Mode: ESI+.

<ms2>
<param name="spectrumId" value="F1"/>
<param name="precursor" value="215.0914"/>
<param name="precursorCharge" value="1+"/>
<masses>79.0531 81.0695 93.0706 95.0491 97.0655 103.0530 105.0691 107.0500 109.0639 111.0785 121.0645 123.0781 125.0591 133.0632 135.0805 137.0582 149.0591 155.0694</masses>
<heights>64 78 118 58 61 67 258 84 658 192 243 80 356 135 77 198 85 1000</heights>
<ion>"C6H7+" "C6H9+" "" "C6H7O+" "" "C8H7+" "C8H9+" "" "C7H9O+" "" "C8H9O+ (C2H6O4 lost)" "" "C7H9O2+ (C3H6O3 lost)" "C9H9O+ (CH6O4 lost)" "C9H11O+ (CH4O4 lost)" "" "C9H9O2+ (CH6O3 lost)" "C8H11O3+ (C2H4O2 lost)"</ion>
</ms2>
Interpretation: The ion is C10H15O5+. Confidence 1.00. tR 1.0 min.

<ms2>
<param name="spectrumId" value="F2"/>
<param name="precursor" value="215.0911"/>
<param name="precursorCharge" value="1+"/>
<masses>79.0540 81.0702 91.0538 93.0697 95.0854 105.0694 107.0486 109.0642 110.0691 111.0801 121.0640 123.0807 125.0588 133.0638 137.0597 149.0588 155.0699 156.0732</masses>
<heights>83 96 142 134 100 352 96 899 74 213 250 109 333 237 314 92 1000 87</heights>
<ion>"C6H7+" "C6H9+" "C7H7+" "C7H9+" "C7H11+" "C8H9+" "C7H7O+" "C7H9O+" "" "C7H11O+" "C8H9O+ (C2H6O4 lost)" "C8H11O+ (C2H4O4 lost)" "C7H9O2+ (C3H6O3 lost)" "C9H9O+ (CH6O4 lost)" "" "C9H9O2+ (CH6O3 lost)" "C8H11O3+ (C2H4O2 lost)" ""</ion>
</ms2>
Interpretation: The ion is C10H15O5+. Confidence 1.00. tR 1.1 min.

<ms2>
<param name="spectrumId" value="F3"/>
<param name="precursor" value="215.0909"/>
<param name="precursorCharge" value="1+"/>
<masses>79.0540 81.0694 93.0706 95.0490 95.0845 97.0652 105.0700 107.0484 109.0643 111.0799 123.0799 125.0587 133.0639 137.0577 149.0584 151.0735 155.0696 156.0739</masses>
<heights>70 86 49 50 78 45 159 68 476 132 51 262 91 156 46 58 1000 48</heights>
<ion>"C6H7+" "C6H9+" "" "C6H7O+" "C7H11+" "C6H9O+" "C8H9+" "C7H7O+" "C7H9O+" "" "C8H11O+ (C2H4O4 lost)" "C7H9O2+ (C3H6O3 lost)" "C9H9O+ (CH6O4 lost)" "" "C9H9O2+ (CH6O3 lost)" "" "C8H11O3+ (C2H4O2 lost)" ""</ion>
</ms2>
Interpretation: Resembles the [M+H]+ spectrum of 4-(2-methyl-6-oxopyran-3-yl)butanoic acid (Cc1oc(=O)ccc1CCCC(=O)O, m/z 197.0808); the precursor differs by +H2O. That gives C10H15O5+. The formula is firmer than the structure. tR 1.1 min.

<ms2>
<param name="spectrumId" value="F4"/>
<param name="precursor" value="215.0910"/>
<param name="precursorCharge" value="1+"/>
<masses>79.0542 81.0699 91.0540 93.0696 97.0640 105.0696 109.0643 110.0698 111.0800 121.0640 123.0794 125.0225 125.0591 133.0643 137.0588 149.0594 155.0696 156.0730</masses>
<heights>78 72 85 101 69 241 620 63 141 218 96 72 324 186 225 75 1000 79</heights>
<ion>"C6H7+" "C6H9+" "C7H7+" "C7H9+" "C6H9O+" "C8H9+" "C7H9O+" "" "C7H11O+" "C8H9O+ (C2H6O4 lost)" "C8H11O+ (C2H4O4 lost)" "C6H5O3+ (C4H10O2 lost)" "C7H9O2+ (C3H6O3 lost)" "C9H9O+ (CH6O4 lost)" "" "C9H9O2+ (CH6O3 lost)" "C8H11O3+ (C2H4O2 lost)" ""</ion>
</ms2>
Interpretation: The ion is C10H15O5+. Confidence 1.00. tR 1.2 min.

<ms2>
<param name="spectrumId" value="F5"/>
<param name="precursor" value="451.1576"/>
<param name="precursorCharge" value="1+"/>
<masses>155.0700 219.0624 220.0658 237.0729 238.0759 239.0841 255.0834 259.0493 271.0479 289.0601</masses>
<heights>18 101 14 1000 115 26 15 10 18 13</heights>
<ion>"" "C10H12NaO4+" "" "C10H14NaO5+" "" "" "" "" "" ""</ion>
</ms2>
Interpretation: The ion is C20H28NaO10+. Confidence 0.95. tR 1.2 min.

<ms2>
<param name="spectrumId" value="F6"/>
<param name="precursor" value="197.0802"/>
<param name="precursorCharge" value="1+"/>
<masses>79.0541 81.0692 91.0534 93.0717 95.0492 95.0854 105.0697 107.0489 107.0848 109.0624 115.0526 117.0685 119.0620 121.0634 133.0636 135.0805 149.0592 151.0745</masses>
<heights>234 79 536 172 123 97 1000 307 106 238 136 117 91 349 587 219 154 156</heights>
<ion>"C6H7+" "C6H9+" "C7H7+" "" "C6H7O+" "C7H11+" "C8H9+ (C2H4O4 lost)" "C7H7O+ (C3H6O3 lost)" "C8H11+ (C2H2O4 lost)" "" "C9H7+ (CH6O4 lost)" "C9H9+ (CH4O4 lost)" "" "C8H9O+ (C2H4O3 lost)" "C9H9O+ (CH2O2 + H2O lost)" "C9H11O+ (CH2O3 lost)" "C9H9O2+ (CH4O2 lost)" "C9H11O2+ (CH2O2 lost)"</ion>
</ms2>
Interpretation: The ion is C10H13O4+. Confidence 1.00. tR 1.6 min.

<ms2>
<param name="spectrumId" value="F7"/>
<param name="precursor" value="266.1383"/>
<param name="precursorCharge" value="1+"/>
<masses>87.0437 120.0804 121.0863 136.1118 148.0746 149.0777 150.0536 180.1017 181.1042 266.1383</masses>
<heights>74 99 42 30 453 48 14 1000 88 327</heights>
<ion>"C4H7O2+" "C8H10N+" "" "" "C9H10NO+" "" "" "C10H14NO2+ (C4H6O2 lost)" "" "C14H20NO4+ precursor"</ion>
</ms2>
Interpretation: The ion is C14H20NO4+. Confidence 0.99. tR 1.6 min.

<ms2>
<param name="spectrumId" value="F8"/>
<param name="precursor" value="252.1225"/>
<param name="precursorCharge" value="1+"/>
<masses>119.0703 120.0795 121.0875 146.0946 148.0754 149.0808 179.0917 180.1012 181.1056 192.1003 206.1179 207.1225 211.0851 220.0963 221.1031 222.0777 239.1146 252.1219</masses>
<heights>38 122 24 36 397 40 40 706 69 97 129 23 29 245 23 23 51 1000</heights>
<ion>"C5H11O3+" "C8H10N+" "" "" "C9H10NO+" "" "" "C10H14NO2+ (C3H4O2 lost)" "" "C11H14NO2+ (C2H4O2 lost)" "C12H16NO2+ (CH2O2 lost)" "" "" "C12H14NO3+ (CH4O lost)" "" "" "" "C13H18NO4+ precursor"</ion>
</ms2>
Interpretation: The ion is C13H18NO4+. Confidence 0.99. tR 1.6 min.

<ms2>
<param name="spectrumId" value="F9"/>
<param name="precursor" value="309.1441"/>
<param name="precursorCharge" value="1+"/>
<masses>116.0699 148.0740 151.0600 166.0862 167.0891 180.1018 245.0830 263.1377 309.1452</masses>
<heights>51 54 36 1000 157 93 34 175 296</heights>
<ion>"C5H10NO2+" "C9H10NO+" "" "C9H12NO2+" "" "C10H14NO2+" "" "C14H19N2O3+ (CH2O2 lost)" "C15H21N2O5+ precursor"</ion>
</ms2>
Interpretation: C15H21N2O5+; most likely C15H20N2O5 as [M+H]+. No structure assigned. Confidence 0.77. tR 1.7 min.

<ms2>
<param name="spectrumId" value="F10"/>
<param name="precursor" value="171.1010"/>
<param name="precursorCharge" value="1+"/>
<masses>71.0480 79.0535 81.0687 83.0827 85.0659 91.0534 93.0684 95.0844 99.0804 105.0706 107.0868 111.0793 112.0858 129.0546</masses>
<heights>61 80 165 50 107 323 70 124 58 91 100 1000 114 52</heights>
<ion>"C4H7O+" "C6H7+ (C3H8O3 lost)" "C6H9+ (C3H6O3 lost)" "" "" "C7H7+ (C2H8O3 lost)" "C7H9+ (C2H6O3 lost)" "C7H11+ (C2H4O3 lost)" "C6H11O+ (C3H4O2 lost)" "" "" "C7H11O+ (C2H4O2 lost)" "" "C6H9O3+ (C3H6 lost)"</ion>
</ms2>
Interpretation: Best ion formula, uncertain: C9H15O3+. Confidence 0.81. tR 2.1 min.

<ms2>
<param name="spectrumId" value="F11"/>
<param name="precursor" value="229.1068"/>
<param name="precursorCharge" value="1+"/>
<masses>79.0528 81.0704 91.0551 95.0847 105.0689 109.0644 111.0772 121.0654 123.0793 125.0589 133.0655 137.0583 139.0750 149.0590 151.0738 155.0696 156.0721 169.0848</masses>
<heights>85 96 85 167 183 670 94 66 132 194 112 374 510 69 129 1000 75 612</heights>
<ion>"C6H7+" "C6H9+" "" "C7H11+" "C8H9+" "C7H9O+" "" "" "C8H11O+" "C7H9O2+" "" "" "C8H11O2+ (C3H6O3 lost)" "C9H9O2+ (C2H8O3 lost)" "C9H11O2+ (C2H6O3 lost)" "C8H11O3+ (C3H6O2 lost)" "" "C9H13O3+ (C2H4O2 lost)"</ion>
</ms2>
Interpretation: C11H17O5+; most likely C11H16O5 as [M+H]+. No structure assigned. Confidence 0.95. tR 2.9 min.

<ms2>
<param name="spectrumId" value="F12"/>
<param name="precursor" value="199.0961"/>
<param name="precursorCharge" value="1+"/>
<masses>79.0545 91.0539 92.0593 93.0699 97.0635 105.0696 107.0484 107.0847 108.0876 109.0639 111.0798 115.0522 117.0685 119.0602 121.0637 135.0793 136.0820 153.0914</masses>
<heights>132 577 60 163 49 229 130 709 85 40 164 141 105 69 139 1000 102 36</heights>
<ion>"C6H7+" "C7H7+" "" "C7H9+" "C6H9O+" "C8H9+ (C2H6O4 lost)" "C7H7O+ (C3H8O3 lost)" "C8H11+ (C2H4O4 lost)" "" "C7H9O+ (C3H6O3 lost)" "C7H11O+ (C3H4O3 lost)" "" "C9H9+ (CH6O4 lost)" "" "C8H9O+ (C2H6O3 lost)" "C9H11O+ (CH2O2 + H2O lost)" "" ""</ion>
</ms2>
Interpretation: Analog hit: Loliolide | CC1(C)CC(O)CC2(C)OC(=O)C=C12 | [M+H]+ | delta +1.9793 | +O -CH2. So [M+H]+ of C10H14O4. The formula is firmer than the structure. tR 3.3 min.

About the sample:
Source given for the study: food metagenome
Acquired on: maXis
Sample: food source: plant; extract: ethanol-water (19:1); method: C18 reverse phase, positive ESI, maXis Impact HD; material: tomato cherry tomato sauce
Study: GFOP - Food - Italy - Italy plate2
